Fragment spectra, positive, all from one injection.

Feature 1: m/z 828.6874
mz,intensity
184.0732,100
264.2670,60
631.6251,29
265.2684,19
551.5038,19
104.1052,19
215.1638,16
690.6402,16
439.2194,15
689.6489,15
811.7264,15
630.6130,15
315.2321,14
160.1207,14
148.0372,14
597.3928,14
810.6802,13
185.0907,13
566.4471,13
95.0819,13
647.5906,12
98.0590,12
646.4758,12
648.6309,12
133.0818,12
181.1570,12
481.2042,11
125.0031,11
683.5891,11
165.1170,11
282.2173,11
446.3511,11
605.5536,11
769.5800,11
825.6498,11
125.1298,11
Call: Lipid: PC O-40:2 (C48H94NO7P, [M+H]+). tR 474 s.
Fragment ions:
98.0590 C5H8NO+
104.1052 C5H14NO+
181.1570 C12H21O+
215.1638 C12H23O3+
264.2670 C18H34N+
282.2173 C13H33NO3P+
315.2321 C21H31O2+
551.5038 C35H67O4+
605.5536 C39H73O4+
646.4758 C35H69NO7P+
689.6489 C42H90O4P+
690.6402 C44H84NO4+

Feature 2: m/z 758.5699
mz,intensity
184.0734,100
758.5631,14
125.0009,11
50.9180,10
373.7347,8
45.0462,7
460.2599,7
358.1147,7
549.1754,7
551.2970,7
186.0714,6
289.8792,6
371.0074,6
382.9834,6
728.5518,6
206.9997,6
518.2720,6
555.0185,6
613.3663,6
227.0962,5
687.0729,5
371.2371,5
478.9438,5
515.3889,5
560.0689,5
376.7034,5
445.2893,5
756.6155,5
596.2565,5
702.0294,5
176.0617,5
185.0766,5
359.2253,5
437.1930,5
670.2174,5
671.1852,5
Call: [M+H]+ of PC 34:2, C42H80NO8P. Confidence 1.00. tR 412 s.
Fragment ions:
371.2371 C27H31O+
445.2893 C20H46O8P+
728.5518 C41H79NO7P+ (CH2O lost)
758.5631 C42H81NO8P+ (precursor)

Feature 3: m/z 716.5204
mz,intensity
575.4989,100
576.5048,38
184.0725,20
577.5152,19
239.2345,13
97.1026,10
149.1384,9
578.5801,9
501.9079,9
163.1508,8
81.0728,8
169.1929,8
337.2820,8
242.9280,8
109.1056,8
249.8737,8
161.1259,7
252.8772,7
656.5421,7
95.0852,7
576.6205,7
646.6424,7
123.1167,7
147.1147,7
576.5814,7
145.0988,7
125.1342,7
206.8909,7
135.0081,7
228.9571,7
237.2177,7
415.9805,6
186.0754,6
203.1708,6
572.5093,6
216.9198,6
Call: Ion formula C39H75NO8P+; adduct and structure open. Likely class: Glycerophospholipids. Confidence 0.99. tR 788 s.
Fragment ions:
95.0852 C7H11+
123.1167 C9H15+
239.2345 C16H31O+
575.4989 C37H67O4+
577.5152 C37H69O4+

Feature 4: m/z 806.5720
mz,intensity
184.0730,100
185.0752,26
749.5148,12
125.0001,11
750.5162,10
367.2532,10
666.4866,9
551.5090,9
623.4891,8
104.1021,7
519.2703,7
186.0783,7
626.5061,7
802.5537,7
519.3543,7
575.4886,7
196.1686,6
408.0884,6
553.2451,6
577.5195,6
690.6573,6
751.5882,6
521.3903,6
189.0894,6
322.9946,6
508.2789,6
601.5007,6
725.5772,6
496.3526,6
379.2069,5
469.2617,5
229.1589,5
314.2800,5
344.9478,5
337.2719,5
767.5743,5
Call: Lipid: PC 38:6 (C46H80NO8P, [M+H]+). tR 499 s.
Fragment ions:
125.0001 C2H6O4P+
189.0894 C12H13O2+
196.1686 C12H22NO+
229.1589 C16H21O+
337.2719 C21H37O3+
496.3526 C28H51NO4P+
508.2789 C27H43NO6P+
577.5195 C37H69O4+
749.5148 C43H74O8P+ (C3H7N lost)

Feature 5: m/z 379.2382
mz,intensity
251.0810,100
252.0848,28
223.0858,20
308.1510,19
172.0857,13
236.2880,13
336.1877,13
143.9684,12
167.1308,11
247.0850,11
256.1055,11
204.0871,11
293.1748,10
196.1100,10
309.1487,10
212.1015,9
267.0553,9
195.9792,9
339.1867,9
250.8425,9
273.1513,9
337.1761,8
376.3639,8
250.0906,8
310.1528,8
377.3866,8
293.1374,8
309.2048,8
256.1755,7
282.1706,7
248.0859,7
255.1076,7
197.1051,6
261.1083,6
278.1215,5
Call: Ion C24H31N2O2+, likely [M+H]+ of C24H30N2O2; structure open. Likely class: Anthracenes. Confidence 0.95. tR 575 s.
Candidates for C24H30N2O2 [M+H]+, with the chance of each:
1,4-bis(pentylamino)anthracene-9,10-dione, CCCCCNc1ccc(NCCCCC)c2c1C(=O)c1ccccc1C2=O: 0.19
CCCCCNc1ccc(NCCC(C)C)c2c1C(=O)c1ccccc1C2=O (in silico): 0.05
something else: 0.76
Fragment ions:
196.1100 C14H14N+
197.1051 C13H13N2+
223.0858 C14H11N2O+
251.0810 C15H11N2O2+

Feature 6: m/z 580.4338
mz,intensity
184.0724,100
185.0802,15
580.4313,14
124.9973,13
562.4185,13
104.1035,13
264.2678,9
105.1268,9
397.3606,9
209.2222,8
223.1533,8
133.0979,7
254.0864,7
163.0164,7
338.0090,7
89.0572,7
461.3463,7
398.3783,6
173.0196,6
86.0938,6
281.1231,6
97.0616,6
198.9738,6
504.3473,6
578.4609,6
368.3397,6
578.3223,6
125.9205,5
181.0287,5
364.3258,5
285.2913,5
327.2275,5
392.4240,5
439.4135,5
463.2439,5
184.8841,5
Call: Ion formula C30H63NO7P+; adduct and structure open. Likely class: Glycerophospholipids. Confidence 0.99. tR 545 s.
Fragment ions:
173.0196 C3H10O6P+
185.0802 C9H13O4+
264.2678 C18H34N+
327.2275 C15H36O5P+
392.4240 C27H54N+
398.3783 C28H48N+
439.4135 C28H55O3+
562.4185 C30H61NO6P+ (H2O lost)
580.4313 C30H63NO7P+ (precursor)

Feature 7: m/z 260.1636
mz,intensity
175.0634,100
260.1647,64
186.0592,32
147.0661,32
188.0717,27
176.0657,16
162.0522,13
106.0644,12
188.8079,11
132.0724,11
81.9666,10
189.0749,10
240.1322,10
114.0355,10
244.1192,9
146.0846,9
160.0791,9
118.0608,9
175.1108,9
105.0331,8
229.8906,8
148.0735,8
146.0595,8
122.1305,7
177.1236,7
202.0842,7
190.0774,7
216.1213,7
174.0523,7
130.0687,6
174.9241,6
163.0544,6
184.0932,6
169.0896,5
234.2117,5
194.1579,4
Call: Ion C16H22NO2+, likely [M+H]+ of C16H21NO2; structure open. Likely class: Quinolines and derivatives. Confidence 0.97. tR 573 s.
Candidates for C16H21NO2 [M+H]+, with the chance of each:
2-heptyl-3-hydroxy-4(1H)-Quinolone, CCCCCCCc1nc2ccccc2c(O)c1O: 0.15
something else: 0.85
Fragment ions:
105.0331 C7H5O+
106.0644 C7H8N+
146.0595 C9H8NO+
175.1108 C12H15O+ (C4H7NO lost)
202.0842 C12H12NO2+ (C4H10 lost)
260.1647 C16H22NO2+ (precursor)

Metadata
Species named by the depositors: Homo sapiens
Acquired on: maXis
Preparation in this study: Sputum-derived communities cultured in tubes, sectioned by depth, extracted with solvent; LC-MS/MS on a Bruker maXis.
Run details: treatment: untreated; material: sputum culture section
Study: 3D WinCF Tubes
Accession: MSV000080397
